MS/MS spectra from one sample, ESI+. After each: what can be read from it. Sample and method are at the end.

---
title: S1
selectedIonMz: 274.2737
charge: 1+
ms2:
  - {x: 240.895, ab: 234}
  - {x: 203.836, ab: 199}
  - {x: 112.969, ab: 279}
  - {x: 106.086, ab: 255}
  - {x: 103.924, ab: 273}
  - {x: 100.925, ab: 219}
  - {x: 81.068, ab: 187}
  - {x: 70.065, ab: 227}
  - {x: 57.070, ab: 999, ann: "C4H9+"}
  - {x: 53.039, ab: 469, ann: "C4H5+"}
Call: Ion formula C16H36NO2+; adduct and structure open. Likely class: Fatty Acyls. Retention 2.0 min.

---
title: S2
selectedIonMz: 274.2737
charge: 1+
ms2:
  - {x: 274.273, ab: 999, ann: "C16H36NO2+ (precursor)"}
  - {x: 240.875, ab: 201}
  - {x: 212.238, ab: 333, ann: "C14H30N+"}
  - {x: 201.942, ab: 162}
  - {x: 102.091, ab: 215, ann: "C5H12NO+"}
  - {x: 98.097, ab: 226, ann: "C6H12N+"}
  - {x: 88.075, ab: 543, ann: "C4H10NO+"}
  - {x: 62.061, ab: 271}
  - {x: 58.066, ab: 281, ann: "C3H8N+"}
  - {x: 57.071, ab: 271}
Call: Ion C16H36NO2+, likely [M+H]+ of C16H35NO2; structure open. Retention 2.1 min.
Chance of each structure: 0.44 Lauryldiethanolamine, CCCCCCCCCCCCN(CCO)CCO as [M+H]+ | 0.14 Palmitic acid, CCCCCCCCCCCCCCCC(=O)O as [M+NH4]+ | 0.42 other

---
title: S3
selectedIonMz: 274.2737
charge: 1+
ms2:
  - {x: 232.078, ab: 174}
  - {x: 173.050, ab: 122}
  - {x: 119.083, ab: 190}
  - {x: 118.059, ab: 99}
  - {x: 102.945, ab: 119}
  - {x: 71.084, ab: 344}
  - {x: 70.065, ab: 111, ann: "C4H8N+"}
  - {x: 59.050, ab: 306}
  - {x: 57.069, ab: 999, ann: "C4H9+"}
  - {x: 55.055, ab: 292, ann: "C4H7+"}
Call: Ion formula C16H36NO2+; adduct and structure open. Retention 2.1 min.

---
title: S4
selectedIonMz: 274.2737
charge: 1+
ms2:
  - {x: 210.891, ab: 182}
  - {x: 159.893, ab: 155}
  - {x: 130.959, ab: 256}
  - {x: 93.068, ab: 216}
  - {x: 87.046, ab: 35}
  - {x: 70.065, ab: 999}
  - {x: 69.068, ab: 158}
  - {x: 57.070, ab: 452, ann: "C4H9+"}
Call: Ion formula C16H36NO2+; adduct and structure open. Likely class: Fatty Acyls. Retention 2.2 min.

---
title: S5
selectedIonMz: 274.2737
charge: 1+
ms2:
  - {x: 238.875, ab: 138}
  - {x: 180.931, ab: 325}
  - {x: 167.842, ab: 122}
  - {x: 123.081, ab: 366}
  - {x: 95.084, ab: 149}
  - {x: 70.067, ab: 273}
  - {x: 68.050, ab: 253, ann: "C4H6N+"}
  - {x: 59.050, ab: 999, ann: "C3H7O+"}
  - {x: 58.065, ab: 583, ann: "C3H8N+"}
  - {x: 57.070, ab: 305, ann: "C4H9+"}
Call: Ion C16H36NO2+, likely [M+H]+ of C16H35NO2; structure open. Retention 2.3 min.
Chance of each structure for C16H32O2 [M+NH4]+: 0.15 Ethyl myristate, CCCCCCCCCCCCCC(=O)OCC | 0.06 Butyl laurate, CCCCCCCCCCCC(=O)OCCCC | 0.79 other

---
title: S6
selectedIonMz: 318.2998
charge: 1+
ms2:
  - {x: 318.299, ab: 999, ann: "C18H40NO3+ (precursor)"}
  - {x: 303.926, ab: 42}
  - {x: 283.258, ab: 45}
  - {x: 282.880, ab: 42}
  - {x: 256.884, ab: 43}
  - {x: 256.263, ab: 602, ann: "C16H34NO+"}
  - {x: 186.921, ab: 70}
  - {x: 181.156, ab: 43}
  - {x: 95.083, ab: 94}
  - {x: 71.085, ab: 58, ann: "C5H11+"}
Call: Ion formula C18H40NO3+; adduct and structure open. Retention 2.5 min.
Chance of each structure for C18H36O3 [M+NH4]+: 0.08 2-hydroxyoctadecanoate, CCCCCCCCCCCCCCCCC(O)C(=O)O | 0.04 10(S)-Hydroxyoctadecanoic acid, CCCCCCCCC(O)CCCCCCCCC(=O)O | 0.88 other

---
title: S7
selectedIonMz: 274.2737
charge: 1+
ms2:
  - {x: 260.125, ab: 137}
  - {x: 200.895, ab: 223}
  - {x: 176.084, ab: 170}
  - {x: 146.934, ab: 730}
  - {x: 89.071, ab: 386}
  - {x: 70.064, ab: 212}
  - {x: 59.049, ab: 510, ann: "C3H7O+"}
  - {x: 58.065, ab: 543, ann: "C3H8N+"}
  - {x: 57.069, ab: 999, ann: "C4H9+"}
Call: Ion C16H36NO2+, likely [M+H]+ of C16H35NO2; structure open. Retention 2.5 min.
Chance of each structure for C16H32O2 [M+NH4]+: 0.13 Octyl octanoate, CCCCCCCCOC(=O)CCCCCCC | 0.87 other

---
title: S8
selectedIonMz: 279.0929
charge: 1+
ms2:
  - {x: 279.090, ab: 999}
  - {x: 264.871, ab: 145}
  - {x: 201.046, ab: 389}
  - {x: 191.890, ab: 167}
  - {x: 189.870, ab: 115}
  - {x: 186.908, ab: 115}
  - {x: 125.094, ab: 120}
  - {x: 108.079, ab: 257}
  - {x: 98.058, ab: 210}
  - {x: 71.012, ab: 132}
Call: Not annotated. Retention 2.6 min.

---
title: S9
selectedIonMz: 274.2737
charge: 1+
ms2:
  - {x: 238.886, ab: 190}
  - {x: 182.900, ab: 224}
  - {x: 100.948, ab: 263}
  - {x: 88.075, ab: 559, ann: "C4H10NO+"}
  - {x: 70.064, ab: 821, ann: "C4H8N+"}
  - {x: 69.045, ab: 183}
  - {x: 67.055, ab: 317}
  - {x: 60.988, ab: 398}
  - {x: 59.050, ab: 667, ann: "C3H7O+"}
  - {x: 57.070, ab: 999, ann: "C4H9+"}
Call: Ion C16H36NO2+, likely [M+H]+ of C16H35NO2; structure open. Retention 2.6 min.
Chance of each structure: 0.44 Lauryldiethanolamine, CCCCCCCCCCCCN(CCO)CCO as [M+H]+ | 0.08 Palmitic acid, CCCCCCCCCCCCCCCC(=O)O as [M+NH4]+ | 0.48 other

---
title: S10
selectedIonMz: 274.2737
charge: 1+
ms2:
  - {x: 274.273, ab: 999, ann: "C16H36NO2+ (precursor)"}
  - {x: 239.958, ab: 186}
  - {x: 237.108, ab: 152}
  - {x: 213.239, ab: 185}
  - {x: 212.236, ab: 867, ann: "C14H30N+"}
  - {x: 192.855, ab: 250}
  - {x: 132.903, ab: 174}
  - {x: 88.076, ab: 300, ann: "C4H10NO+"}
  - {x: 87.044, ab: 404, ann: "C4H7O2+"}
  - {x: 70.065, ab: 211, ann: "C4H8N+"}
Call: Ion formula C16H36NO2+; adduct and structure open. Retention 2.7 min.
Chance of each structure: 0.30 Palmitic acid, CCCCCCCCCCCCCCCC(=O)O as [M+NH4]+ | 0.12 Ethyl myristate, CCCCCCCCCCCCCC(=O)OCC as [M+NH4]+ | 0.06 Methyl pentadecanoate, CCCCCCCCCCCCCCC(=O)OC as [M+NH4]+ | 0.05 Lauryldiethanolamine, CCCCCCCCCCCCN(CCO)CCO as [M+H]+ | 0.47 other

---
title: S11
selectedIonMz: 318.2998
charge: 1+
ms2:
  - {x: 318.301, ab: 999, ann: "C18H40NO3+ (precursor)"}
  - {x: 300.860, ab: 82}
  - {x: 274.874, ab: 144}
  - {x: 273.882, ab: 62}
  - {x: 257.263, ab: 106}
  - {x: 256.263, ab: 808, ann: "C16H34NO+"}
  - {x: 219.134, ab: 168}
  - {x: 215.181, ab: 83}
  - {x: 212.236, ab: 408, ann: "C14H30N+"}
  - {x: 115.110, ab: 97}
Call: Ion formula C18H40NO3+; adduct and structure open. Retention 2.7 min.

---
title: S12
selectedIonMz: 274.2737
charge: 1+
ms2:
  - {x: 274.273, ab: 999, ann: "C16H36NO2+ (precursor)"}
  - {x: 239.947, ab: 146}
  - {x: 232.899, ab: 212}
  - {x: 212.237, ab: 371, ann: "C14H30N+"}
  - {x: 200.876, ab: 258}
  - {x: 187.149, ab: 189}
  - {x: 149.093, ab: 174}
  - {x: 87.044, ab: 493, ann: "C4H7O2+"}
  - {x: 71.084, ab: 144}
  - {x: 57.071, ab: 231, ann: "C4H9+"}
Call: Ion formula C16H36NO2+; adduct and structure open. Retention 2.9 min.
Chance of each structure: 0.30 Palmitic acid, CCCCCCCCCCCCCCCC(=O)O as [M+NH4]+ | 0.07 Lauryldiethanolamine, CCCCCCCCCCCCN(CCO)CCO as [M+H]+ | 0.63 other

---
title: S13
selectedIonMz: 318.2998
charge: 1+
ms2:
  - {x: 318.302, ab: 991, ann: "C18H40NO3+ (precursor)"}
  - {x: 257.267, ab: 424}
  - {x: 256.263, ab: 999, ann: "C16H34NO+"}
  - {x: 244.861, ab: 193}
  - {x: 213.242, ab: 146}
  - {x: 147.114, ab: 134}
  - {x: 137.098, ab: 141}
  - {x: 102.091, ab: 264, ann: "C5H12NO+"}
  - {x: 89.059, ab: 136}
  - {x: 57.069, ab: 170, ann: "C4H9+"}
Call: Ion formula C18H40NO3+; adduct and structure open. Retention 3.0 min.
Chance of each structure for C18H36O3 [M+NH4]+: 0.09 2-hydroxyoctadecanoate, CCCCCCCCCCCCCCCCC(O)C(=O)O | 0.05 10(S)-Hydroxyoctadecanoic acid, CCCCCCCCC(O)CCCCCCCCC(=O)O | 0.86 other

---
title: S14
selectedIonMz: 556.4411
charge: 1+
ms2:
  - {x: 539.401, ab: 192}
  - {x: 499.914, ab: 300}
  - {x: 495.715, ab: 304}
  - {x: 365.281, ab: 224}
  - {x: 257.247, ab: 388, ann: "C16H33O2+"}
  - {x: 227.200, ab: 184, ann: "C14H27O2+"}
  - {x: 177.114, ab: 484, ann: "C11H15NO+•"}
  - {x: 113.132, ab: 265, ann: "C8H17+"}
  - {x: 89.059, ab: 999, ann: "C4H9O2+"}
  - {x: 74.068, ab: 430}
Call: Ion formula C28H62NO9+; adduct and structure open. Retention 3.0 min.

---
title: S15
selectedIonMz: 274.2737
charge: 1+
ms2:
  - {x: 186.917, ab: 406}
  - {x: 182.933, ab: 291}
  - {x: 128.049, ab: 241}
  - {x: 94.063, ab: 213}
  - {x: 84.960, ab: 647}
  - {x: 70.065, ab: 489, ann: "C4H8N+"}
  - {x: 59.049, ab: 356, ann: "C3H7O+"}
  - {x: 57.069, ab: 999, ann: "C4H9+"}
Call: Ion formula C16H36NO2+; adduct and structure open. Likely class: Fatty Acyls. Retention 3.0 min.
Chance of each structure for C16H32O2 [M+NH4]+: 0.30 Ethyl myristate, CCCCCCCCCCCCCC(=O)OCC | 0.12 Octyl octanoate, CCCCCCCCOC(=O)CCCCCCC | 0.10 Hexyl decanoate, CCCCCCCCCC(=O)OCCCCCC | 0.03 6-methylheptyl octanoate, CCCCCCCC(=O)OCCCCCC(C)C | 0.45 other

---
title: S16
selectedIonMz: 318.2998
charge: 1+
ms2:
  - {x: 318.299, ab: 999, ann: "C18H40NO3+ (precursor)"}
  - {x: 274.222, ab: 124}
  - {x: 256.263, ab: 504, ann: "C16H34NO+"}
  - {x: 247.859, ab: 79}
  - {x: 244.860, ab: 169}
  - {x: 233.090, ab: 77}
  - {x: 212.237, ab: 134, ann: "C14H30N+"}
  - {x: 199.130, ab: 153}
  - {x: 109.101, ab: 165, ann: "C8H13+"}
  - {x: 102.091, ab: 91, ann: "C5H12NO+"}
Call: Ion formula C18H40NO3+; adduct and structure open. Retention 3.0 min.

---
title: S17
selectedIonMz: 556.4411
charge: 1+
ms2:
  - {x: 539.415, ab: 221, ann: "C28H59O9+"}
  - {x: 371.234, ab: 245}
  - {x: 311.176, ab: 256}
  - {x: 177.112, ab: 799, ann: "C8H17O4+"}
  - {x: 133.085, ab: 999, ann: "C6H13O3+"}
  - {x: 131.070, ab: 216, ann: "C6H11O3+"}
  - {x: 89.059, ab: 841, ann: "C4H9O2+"}
  - {x: 87.044, ab: 252, ann: "C4H7O2+"}
  - {x: 71.086, ab: 490, ann: "C5H11+"}
  - {x: 57.071, ab: 316}
Call: Ion C28H62NO9+, likely [M+NH4]+ of C28H58O9; structure open. Likely class: Organooxygen compounds. Retention 3.2 min.
Chance of each structure for C28H58O9 [M+NH4]+: 0.50 Octaethylene glycol monododecyl ether, CCCCCCCCCCCCOCCOCCOCCOCCOCCOCCOCCOCCO | 0.05 CCCCCCOCCOCCOCCOCCOCCOCCOCCOCCOCCCCCC | 0.45 other

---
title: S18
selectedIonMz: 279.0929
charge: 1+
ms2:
  - {x: 220.877, ab: 166}
  - {x: 201.047, ab: 999, ann: "C12H10OP+ from *P(=O)(c1ccccc1)c1ccccc1"}
  - {x: 183.036, ab: 204}
  - {x: 173.050, ab: 344}
  - {x: 171.035, ab: 260}
  - {x: 162.053, ab: 178}
  - {x: 154.077, ab: 199}
  - {x: 133.017, ab: 257}
  - {x: 122.999, ab: 409, ann: "C6H4OP+"}
  - {x: 117.064, ab: 134}
Call: Best structure, with high confidence: Triphenylphosphine oxide, O=P(c1ccccc1)(c1ccccc1)c1ccccc1 (C18H15OP, [M+H]+). Likely class: Benzene and substituted derivatives. Retention 3.3 min.
Chance of each structure for C18H15OP [M+H]+: 1.00 Triphenylphosphine oxide, O=P(c1ccccc1)(c1ccccc1)c1ccccc1 | 0.00 other

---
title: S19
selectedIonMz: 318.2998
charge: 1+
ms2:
  - {x: 318.299, ab: 999, ann: "C18H40NO3+ (precursor)"}
  - {x: 256.262, ab: 986, ann: "C16H34NO+"}
  - {x: 256.233, ab: 136}
  - {x: 233.149, ab: 163}
  - {x: 164.149, ab: 150}
  - {x: 133.088, ab: 134}
  - {x: 131.087, ab: 143}
  - {x: 121.100, ab: 173, ann: "C9H13+"}
  - {x: 88.075, ab: 122, ann: "C4H10NO+"}
  - {x: 69.045, ab: 145}
Call: Ion formula C18H40NO3+; adduct and structure open. Retention 3.3 min.

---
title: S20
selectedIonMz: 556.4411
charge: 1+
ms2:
  - {x: 544.255, ab: 193}
  - {x: 474.783, ab: 106}
  - {x: 339.137, ab: 127}
  - {x: 252.788, ab: 112}
  - {x: 137.058, ab: 84}
  - {x: 90.062, ab: 123}
  - {x: 89.060, ab: 999, ann: "C4H9O2+"}
  - {x: 88.048, ab: 136}
  - {x: 85.100, ab: 226, ann: "C6H13+"}
  - {x: 59.049, ab: 117, ann: "C3H7O+"}
Call: Ion C28H62NO9+, likely [M+NH4]+ of C28H58O9; structure open. Likely class: Organooxygen compounds. Retention 3.3 min.
Chance of each structure for C28H58O9 [M+NH4]+: 0.45 Octaethylene glycol monododecyl ether, CCCCCCCCCCCCOCCOCCOCCOCCOCCOCCOCCOCCO | 0.55 other

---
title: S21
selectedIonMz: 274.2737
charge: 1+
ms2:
  - {x: 220.099, ab: 203}
  - {x: 148.112, ab: 304}
  - {x: 143.081, ab: 322}
  - {x: 96.926, ab: 392}
  - {x: 95.083, ab: 584}
  - {x: 88.076, ab: 514, ann: "C4H10NO+"}
  - {x: 70.066, ab: 999, ann: "C4H8N+"}
  - {x: 59.049, ab: 500, ann: "C3H7O+"}
  - {x: 57.070, ab: 607, ann: "C4H9+"}
Call: Ion formula C16H36NO2+; adduct and structure open. Retention 3.3 min.
Chance of each structure: 0.20 Lauryldiethanolamine, CCCCCCCCCCCCN(CCO)CCO as [M+H]+ | 0.05 2-[2-ethyldecyl(2-hydroxyethyl)amino]ethanol, CCCCCCCCC(CC)CN(CCO)CCO as [M+H]+ | 0.04 Palmitic acid, CCCCCCCCCCCCCCCC(=O)O as [M+NH4]+ | 0.71 other

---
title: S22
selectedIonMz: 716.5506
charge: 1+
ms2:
  - {x: 196.087, ab: 156, ann: "C14H12O+•"}
  - {x: 134.088, ab: 130}
  - {x: 133.086, ab: 446, ann: "C6H13O3+"}
  - {x: 89.059, ab: 979, ann: "C4H9O2+"}
  - {x: 87.042, ab: 212}
  - {x: 85.101, ab: 161, ann: "C6H13+"}
  - {x: 73.028, ab: 574, ann: "C3H5O2+"}
  - {x: 71.085, ab: 264, ann: "C5H11+"}
  - {x: 58.041, ab: 268}
  - {x: 57.070, ab: 999, ann: "C4H9+"}
Call: Ion C36H78NO12+, likely [M+NH4]+ of C36H74O12; structure open. Likely class: Organooxygen compounds. Retention 3.4 min.
Chance of each structure for C36H74O12 [M+NH4]+: 0.50 CCCCCCCCCCCCCCOCCOCCOCCOCCOCCOCCOCCOCCOCCOCCOCCO | 0.50 other

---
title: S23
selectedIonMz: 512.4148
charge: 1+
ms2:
  - {x: 427.182, ab: 91}
  - {x: 345.300, ab: 141}
  - {x: 327.200, ab: 270, ann: "C14H31O8+"}
  - {x: 257.247, ab: 132, ann: "C16H33O2+"}
  - {x: 177.111, ab: 300, ann: "C8H17O4+"}
  - {x: 133.086, ab: 999, ann: "C6H13O3+"}
  - {x: 127.147, ab: 105, ann: "C9H19+"}
  - {x: 89.060, ab: 848, ann: "C4H9O2+"}
  - {x: 71.085, ab: 149, ann: "C5H11+"}
  - {x: 57.070, ab: 98, ann: "C4H9+"}
Call: Ion C26H58NO8+, likely [M+NH4]+ of C26H54O8; structure open. Likely class: Organooxygen compounds. Retention 3.5 min.
Chance of each structure for C26H54O8 [M+NH4]+: 0.30 Dodecylheptaglycol, CCCCCCCCCCCCOCCOCCOCCOCCOCCOCCOCCO | 0.05 CCCCCCCCCCC(C)OCCOCCOCCOCCOCCOCCOCCO (in silico) | 0.65 other

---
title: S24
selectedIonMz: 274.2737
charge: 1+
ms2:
  - {x: 131.087, ab: 277}
  - {x: 119.085, ab: 437}
  - {x: 109.063, ab: 302}
  - {x: 107.049, ab: 163}
  - {x: 106.086, ab: 209, ann: "C4H12NO2+"}
  - {x: 86.966, ab: 185}
  - {x: 71.067, ab: 445}
  - {x: 70.065, ab: 999, ann: "C4H8N+"}
  - {x: 59.048, ab: 326, ann: "C3H7O+"}
  - {x: 57.070, ab: 805, ann: "C4H9+"}
Call: Ion C16H36NO2+, likely [M+H]+ of C16H35NO2; structure open. Likely class: Fatty Acyls. Retention 3.5 min.
Chance of each structure: 0.44 Lauryldiethanolamine, CCCCCCCCCCCCN(CCO)CCO as [M+H]+ | 0.05 Ethyl myristate, CCCCCCCCCCCCCC(=O)OCC as [M+NH4]+ | 0.51 other

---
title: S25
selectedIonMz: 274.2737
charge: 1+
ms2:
  - {x: 100.954, ab: 125}
  - {x: 91.054, ab: 143}
  - {x: 88.076, ab: 490, ann: "C4H10NO+"}
  - {x: 74.059, ab: 275}
  - {x: 70.065, ab: 999, ann: "C4H8N+"}
  - {x: 59.049, ab: 559, ann: "C3H7O+"}
  - {x: 57.069, ab: 347, ann: "C4H9+"}
Call: Ion formula C16H36NO2+; adduct and structure open. Retention 3.6 min.
Chance of each structure: 0.21 Lauryldiethanolamine, CCCCCCCCCCCCN(CCO)CCO as [M+H]+ | 0.05 2-[2-ethyldecyl(2-hydroxyethyl)amino]ethanol, CCCCCCCCC(CC)CN(CCO)CCO as [M+H]+ | 0.04 Palmitic acid, CCCCCCCCCCCCCCCC(=O)O as [M+NH4]+ | 0.70 other

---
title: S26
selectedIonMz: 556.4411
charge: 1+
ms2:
  - {x: 174.069, ab: 188}
  - {x: 134.088, ab: 184}
  - {x: 133.088, ab: 200}
  - {x: 124.997, ab: 119}
  - {x: 89.060, ab: 999, ann: "C4H9O2+"}
  - {x: 87.044, ab: 149, ann: "C4H7O2+"}
  - {x: 85.100, ab: 105}
  - {x: 73.064, ab: 344}
  - {x: 71.086, ab: 115, ann: "C5H11+"}
  - {x: 57.070, ab: 686, ann: "C4H9+"}
Call: Ion formula C28H62NO9+; adduct and structure open. Likely class: Organooxygen compounds. Retention 3.6 min.

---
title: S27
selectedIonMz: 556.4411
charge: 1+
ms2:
  - {x: 540.410, ab: 204, ann: "C27H58NO9+"}
  - {x: 539.414, ab: 426, ann: "C28H59O9+"}
  - {x: 371.225, ab: 351}
  - {x: 249.110, ab: 190}
  - {x: 177.112, ab: 387, ann: "C8H17O4+"}
  - {x: 133.085, ab: 746, ann: "C6H13O3+"}
  - {x: 117.091, ab: 261, ann: "C6H13O2+"}
  - {x: 99.118, ab: 225, ann: "C7H15+"}
  - {x: 89.060, ab: 999, ann: "C4H9O2+"}
  - {x: 71.086, ab: 205, ann: "C5H11+"}
Call: Ion formula C28H62NO9+; adduct and structure open. Likely class: Organooxygen compounds. Retention 3.6 min.

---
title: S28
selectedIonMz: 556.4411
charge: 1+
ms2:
  - {x: 539.414, ab: 267, ann: "C28H59O9+"}
  - {x: 371.225, ab: 593}
  - {x: 314.119, ab: 294}
  - {x: 257.246, ab: 284, ann: "C16H33O2+"}
  - {x: 177.111, ab: 506, ann: "C8H17O4+"}
  - {x: 134.090, ab: 323}
  - {x: 133.085, ab: 514, ann: "C6H13O3+"}
  - {x: 99.118, ab: 361, ann: "C7H15+"}
  - {x: 91.074, ab: 286, ann: "C4H11O2+"}
  - {x: 89.059, ab: 999, ann: "C4H9O2+"}
Call: Ion C28H62NO9+, likely [M+NH4]+ of C28H58O9; structure open. Retention 3.7 min.
Chance of each structure for C28H58O9 [M+NH4]+: 0.50 Octaethylene glycol monododecyl ether, CCCCCCCCCCCCOCCOCCOCCOCCOCCOCCOCCOCCO | 0.50 other

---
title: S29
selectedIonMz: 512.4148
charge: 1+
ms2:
  - {x: 495.386, ab: 263, ann: "C26H55O8+"}
  - {x: 475.135, ab: 143}
  - {x: 327.205, ab: 131}
  - {x: 256.063, ab: 117}
  - {x: 177.114, ab: 201, ann: "C11H15NO+•"}
  - {x: 133.086, ab: 525, ann: "C6H13O3+"}
  - {x: 89.060, ab: 999, ann: "C4H9O2+"}
  - {x: 83.086, ab: 122, ann: "C6H11+"}
  - {x: 71.085, ab: 512, ann: "C5H11+"}
  - {x: 57.070, ab: 141, ann: "C4H9+"}
Call: Ion formula C26H58NO8+; adduct and structure open. Retention 3.7 min.

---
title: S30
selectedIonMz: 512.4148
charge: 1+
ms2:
  - {x: 398.752, ab: 167}
  - {x: 90.062, ab: 285}
  - {x: 89.060, ab: 999, ann: "C4H9O2+"}
  - {x: 73.063, ab: 525}
  - {x: 73.029, ab: 198, ann: "C3H5O2+"}
  - {x: 71.087, ab: 231}
  - {x: 58.066, ab: 298}
  - {x: 57.069, ab: 520, ann: "C4H9+"}
Call: Ion formula C26H58NO8+; adduct and structure open. Retention 3.8 min.

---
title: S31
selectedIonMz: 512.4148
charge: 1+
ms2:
  - {x: 496.398, ab: 305}
  - {x: 495.388, ab: 418, ann: "C26H55O8+"}
  - {x: 327.199, ab: 382, ann: "C14H31O8+"}
  - {x: 177.114, ab: 683, ann: "C11H15NO+•"}
  - {x: 146.097, ab: 320}
  - {x: 133.086, ab: 999, ann: "C6H13O3+"}
  - {x: 89.059, ab: 930, ann: "C4H9O2+"}
  - {x: 85.101, ab: 376, ann: "C6H13+"}
  - {x: 71.085, ab: 399, ann: "C5H11+"}
  - {x: 57.069, ab: 365, ann: "C4H9+"}
Call: Ion formula C26H58NO8+; adduct and structure open. Likely class: Organooxygen compounds. Retention 3.8 min.

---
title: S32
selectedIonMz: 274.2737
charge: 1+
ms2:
  - {x: 258.903, ab: 45}
  - {x: 230.841, ab: 183}
  - {x: 198.931, ab: 61}
  - {x: 155.911, ab: 65}
  - {x: 113.024, ab: 75}
  - {x: 106.075, ab: 278}
  - {x: 70.065, ab: 594, ann: "C4H8N+"}
  - {x: 69.045, ab: 97}
  - {x: 58.074, ab: 284}
  - {x: 57.069, ab: 999, ann: "C4H9+"}
Call: Ion formula C16H36NO2+; adduct and structure open. Likely class: Fatty Acyls. Retention 4.0 min.
Chance of each structure for C16H32O2 [M+NH4]+: 0.30 Ethyl myristate, CCCCCCCCCCCCCC(=O)OCC | 0.15 Octyl octanoate, CCCCCCCCOC(=O)CCCCCCC | 0.10 Hexyl decanoate, CCCCCCCCCC(=O)OCCCCCC | 0.45 other

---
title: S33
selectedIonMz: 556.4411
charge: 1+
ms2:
  - {x: 539.412, ab: 327, ann: "C28H59O9+"}
  - {x: 265.166, ab: 196, ann: "C15H23NO3+•"}
  - {x: 183.098, ab: 171}
  - {x: 177.111, ab: 382, ann: "C8H17O4+"}
  - {x: 133.084, ab: 170}
  - {x: 131.072, ab: 203}
  - {x: 117.091, ab: 173, ann: "C6H13O2+"}
  - {x: 89.060, ab: 999, ann: "C4H9O2+"}
  - {x: 71.085, ab: 424, ann: "C5H11+"}
  - {x: 57.071, ab: 293, ann: "C4H9+"}
Call: Ion C28H62NO9+, likely [M+NH4]+ of C28H58O9; structure open. Likely class: Organooxygen compounds. Retention 4.0 min.
Chance of each structure for C28H58O9 [M+NH4]+: 0.50 Octaethylene glycol monododecyl ether, CCCCCCCCCCCCOCCOCCOCCOCCOCCOCCOCCOCCO | 0.03 CCCCCCOCCOCCOCCOCCOCCOCCOCCOCCOCCCCCC | 0.47 other

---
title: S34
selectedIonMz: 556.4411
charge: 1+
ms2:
  - {x: 540.710, ab: 144}
  - {x: 540.417, ab: 197}
  - {x: 539.415, ab: 235, ann: "C28H59O9+"}
  - {x: 371.229, ab: 184, ann: "C16H35O9+"}
  - {x: 257.249, ab: 147}
  - {x: 133.086, ab: 617, ann: "C6H13O3+"}
  - {x: 99.114, ab: 223}
  - {x: 89.060, ab: 999, ann: "C4H9O2+"}
  - {x: 86.105, ab: 182}
  - {x: 57.069, ab: 188, ann: "C4H9+"}
Call: Ion C28H62NO9+, likely [M+NH4]+ of C28H58O9; structure open. Likely class: Organooxygen compounds. Retention 4.0 min.
Chance of each structure for C28H58O9 [M+NH4]+: 0.50 Octaethylene glycol monododecyl ether, CCCCCCCCCCCCOCCOCCOCCOCCOCCOCCOCCOCCO | 0.05 CCCCCCOCCOCCOCCOCCOCCOCCOCCOCCOCCCCCC | 0.45 other

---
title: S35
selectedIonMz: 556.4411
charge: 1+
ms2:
  - {x: 541.420, ab: 216}
  - {x: 539.418, ab: 169}
  - {x: 257.247, ab: 479, ann: "C16H33O2+"}
  - {x: 177.114, ab: 202, ann: "C11H15NO+•"}
  - {x: 133.085, ab: 767, ann: "C6H13O3+"}
  - {x: 89.060, ab: 999, ann: "C4H9O2+"}
  - {x: 85.101, ab: 291, ann: "C6H13+"}
  - {x: 80.056, ab: 184}
  - {x: 73.064, ab: 517}
  - {x: 71.086, ab: 215, ann: "C5H11+"}
Call: Ion formula C28H62NO9+; adduct and structure open. Likely class: Organooxygen compounds. Retention 4.0 min.

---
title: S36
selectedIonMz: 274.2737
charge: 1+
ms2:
  - {x: 263.169, ab: 140}
  - {x: 238.888, ab: 455}
  - {x: 195.837, ab: 418}
  - {x: 95.086, ab: 277, ann: "C7H11+"}
  - {x: 88.075, ab: 999, ann: "C4H10NO+"}
  - {x: 85.100, ab: 453, ann: "C6H13+"}
  - {x: 70.064, ab: 631}
  - {x: 59.049, ab: 159, ann: "C3H7O+"}
  - {x: 57.070, ab: 542, ann: "C4H9+"}
  - {x: 55.055, ab: 817, ann: "C4H7+"}
Call: Ion C16H36NO2+, likely [M+H]+ of C16H35NO2; structure open. Retention 4.0 min.
Chance of each structure: 0.47 Lauryldiethanolamine, CCCCCCCCCCCCN(CCO)CCO as [M+H]+ | 0.07 Palmitic acid, CCCCCCCCCCCCCCCC(=O)O as [M+NH4]+ | 0.46 other

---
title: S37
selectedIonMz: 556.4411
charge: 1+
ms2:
  - {x: 169.085, ab: 148}
  - {x: 151.035, ab: 181}
  - {x: 133.084, ab: 260}
  - {x: 123.039, ab: 263}
  - {x: 89.060, ab: 618, ann: "C4H9O2+"}
  - {x: 71.084, ab: 361}
  - {x: 69.070, ab: 131, ann: "C5H9+"}
  - {x: 69.034, ab: 236, ann: "C4H5O+"}
  - {x: 59.048, ab: 243}
  - {x: 57.070, ab: 999, ann: "C4H9+"}
Call: Ion C28H62NO9+, likely [M+NH4]+ of C28H58O9; structure open. Retention 4.1 min.
Chance of each structure for C28H58O9 [M+NH4]+: 0.45 Octaethylene glycol monododecyl ether, CCCCCCCCCCCCOCCOCCOCCOCCOCCOCCOCCOCCO | 0.05 CCCCCCCCOCCOCCOCCOCCOCCOCCOCCOCCOCCCC | 0.04 CCCCCCOCCOCCOCCOCCOCCOCCOCCOCCOCCCCCC | 0.46 other

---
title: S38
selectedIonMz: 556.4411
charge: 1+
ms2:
  - {x: 540.418, ab: 119}
  - {x: 539.409, ab: 118}
  - {x: 341.915, ab: 110}
  - {x: 257.248, ab: 165, ann: "C16H33O2+"}
  - {x: 177.111, ab: 124, ann: "C8H17O4+"}
  - {x: 133.086, ab: 625, ann: "C6H13O3+"}
  - {x: 117.091, ab: 269, ann: "C6H13O2+"}
  - {x: 103.037, ab: 125}
  - {x: 89.060, ab: 999, ann: "C4H9O2+"}
  - {x: 57.070, ab: 404, ann: "C4H9+"}
Call: Ion C28H62NO9+, likely [M+NH4]+ of C28H58O9; structure open. Retention 4.1 min.
Chance of each structure for C28H58O9 [M+NH4]+: 0.50 Octaethylene glycol monododecyl ether, CCCCCCCCCCCCOCCOCCOCCOCCOCCOCCOCCOCCO | 0.04 CCCCCCOCCOCCOCCOCCOCCOCCOCCOCCOCCCCCC | 0.46 other

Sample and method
Mass spectrometer: 6545 Q-TOF LC/MS
Study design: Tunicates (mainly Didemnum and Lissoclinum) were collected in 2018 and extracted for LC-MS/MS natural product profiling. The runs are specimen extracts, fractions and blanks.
Run type: blank
Method: Agilent 6545 Q-TOF LC/MS
Study: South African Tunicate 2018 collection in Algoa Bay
Keywords: tunicate, Didemnum, lissoclinum, Proteobacteria, Natural Product, South African
MassIVE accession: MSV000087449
